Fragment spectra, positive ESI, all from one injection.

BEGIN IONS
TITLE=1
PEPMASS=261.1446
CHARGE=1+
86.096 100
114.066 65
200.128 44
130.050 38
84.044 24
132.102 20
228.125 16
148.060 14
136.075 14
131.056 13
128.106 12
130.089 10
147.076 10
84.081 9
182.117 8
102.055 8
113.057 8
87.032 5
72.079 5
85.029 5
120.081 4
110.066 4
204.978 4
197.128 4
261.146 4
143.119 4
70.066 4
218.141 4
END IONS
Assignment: Likely formula C11H20N2O5 ([M+H]+, ion C11H21N2O5+). RT = 0.6 min.
Possible structures for C11H20N2O5 [M+H]+ (probability): 7% Leu-Glu, CC(C)CC(N)C(=O)NC(CCC(=O)O)C(=O)O; 4% Isoleucylglutamate, CCC(C)C(N)C(=O)NC(CCC(=O)O)C(=O)O; 89% not listed
Peak assignments: 261.146 C11H21N2O5+ precursor; 200.128 C10H18NO3+ (loss of CH3NO2); 182.117 C10H16NO2+ (loss of CH5NO3); 148.060 C5H10NO4+; 147.076 C5H11N2O3+; 136.075 C8H10NO+; 132.102 C6H14NO2+; 130.050 C5H8NO3+; 128.106 C7H14NO+; 102.055 C4H8NO2+; 86.096 C5H12N+; 85.029 C4H5O2+; 84.081 C5H10N+; 84.044 C4H6NO+; 72.079 C4H10N+

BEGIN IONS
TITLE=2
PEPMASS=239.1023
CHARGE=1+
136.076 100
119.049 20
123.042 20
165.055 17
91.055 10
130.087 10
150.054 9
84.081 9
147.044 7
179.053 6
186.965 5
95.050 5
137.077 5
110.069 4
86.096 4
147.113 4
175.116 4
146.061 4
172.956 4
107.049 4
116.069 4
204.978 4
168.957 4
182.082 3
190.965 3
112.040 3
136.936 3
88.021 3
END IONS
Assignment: [M+H]+ of C11H14N2O4. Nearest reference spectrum Gly-Tyr, C(c1ccc(O)cc1)C(NC(=O)CN)C(=O)O; the fit is partial, so an isomer is as likely. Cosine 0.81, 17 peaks. RT = 0.7 min.
Peak assignments: 182.082 C9H12NO3+ (loss of C2H3NO); 165.055 C9H9O3+ (loss of C2H6N2O); 150.054 C8H8NO2+ (loss of C3H7NO2); 147.044 C9H7O2+ (loss of C2H8N2O2); 136.076 C8H10NO+; 130.087 C6H12NO2+; 119.049 C8H7O+; 107.049 C7H7O+; 95.050 C6H7O+; 91.055 C7H7+; 84.081 C5H10N+

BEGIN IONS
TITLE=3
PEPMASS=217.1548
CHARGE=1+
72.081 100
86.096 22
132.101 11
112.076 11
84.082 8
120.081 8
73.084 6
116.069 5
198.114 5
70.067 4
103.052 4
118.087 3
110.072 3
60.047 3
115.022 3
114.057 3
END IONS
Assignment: Likely formula C10H20N2O3 ([M+H]+, ion C10H21N2O3+). RT = 0.9 min.
Peak assignments: 132.101 C6H14NO2+ (loss of C4H7NO); 116.069 C5H10NO2+; 112.076 C6H10NO+; 86.096 C5H12N+; 84.082 C5H10N+; 72.081 C4H10N+

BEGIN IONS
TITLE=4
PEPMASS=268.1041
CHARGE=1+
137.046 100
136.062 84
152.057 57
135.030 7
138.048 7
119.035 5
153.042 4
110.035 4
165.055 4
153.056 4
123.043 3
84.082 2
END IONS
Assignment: Likely formula C10H13N5O4 ([M+H]+, ion C10H14N5O4+). RT = 0.7 min.
Possible structures for C10H13N5O4 [M+H]+ (probability): 14% 2'-Deoxyguanosine, N=c1nc(O)c2ncn(C3CC(O)C(CO)O3)c2[nH]1; 86% not listed
Peak assignments: 152.057 C5H6N5O+; 137.046 C5H5N4O+; 136.062 C5H6N5+; 135.030 C5H3N4O+; 110.035 C4H4N3O+

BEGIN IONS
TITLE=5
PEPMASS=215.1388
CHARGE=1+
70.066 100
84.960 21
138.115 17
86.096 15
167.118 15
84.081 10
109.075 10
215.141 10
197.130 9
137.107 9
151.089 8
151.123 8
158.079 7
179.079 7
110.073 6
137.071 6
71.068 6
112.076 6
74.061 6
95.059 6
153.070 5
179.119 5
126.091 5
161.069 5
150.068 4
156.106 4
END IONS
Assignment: Likely formula C10H18N2O3 ([M+H]+, ion C10H19N2O3+). RT = 0.5 min.
Possible structures for C10H18N2O3 [M+H]+ (probability): 31% H-Pro-Val-OH, CC(C)C(NC(=O)C1CCCN1)C(=O)O; 69% not listed
Peak assignments: 197.130 C10H17N2O2+ (loss of H2O); 179.119 C10H15N2O+ (loss of 2 H2O); 167.118 C9H15N2O+ (loss of CH4O2); 158.079 C7H12NO3+ (loss of C3H7N); 151.123 C9H15N2+ (loss of CH2O2 + H2O); 137.107 C8H13N2+ (loss of C2H6O3); 137.071 C7H9N2O+ (loss of C3H10O2); 126.091 C7H12NO+ (loss of C3H7NO2); 112.076 C6H10NO+; 109.075 C6H9N2+; 95.059 C5H7N2+; 86.096 C5H12N+; 84.081 C5H10N+; 74.061 C3H8NO+; 70.066 C4H8N+

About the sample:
Organism: Mus musculus
Mass spectrometer: maXis
Study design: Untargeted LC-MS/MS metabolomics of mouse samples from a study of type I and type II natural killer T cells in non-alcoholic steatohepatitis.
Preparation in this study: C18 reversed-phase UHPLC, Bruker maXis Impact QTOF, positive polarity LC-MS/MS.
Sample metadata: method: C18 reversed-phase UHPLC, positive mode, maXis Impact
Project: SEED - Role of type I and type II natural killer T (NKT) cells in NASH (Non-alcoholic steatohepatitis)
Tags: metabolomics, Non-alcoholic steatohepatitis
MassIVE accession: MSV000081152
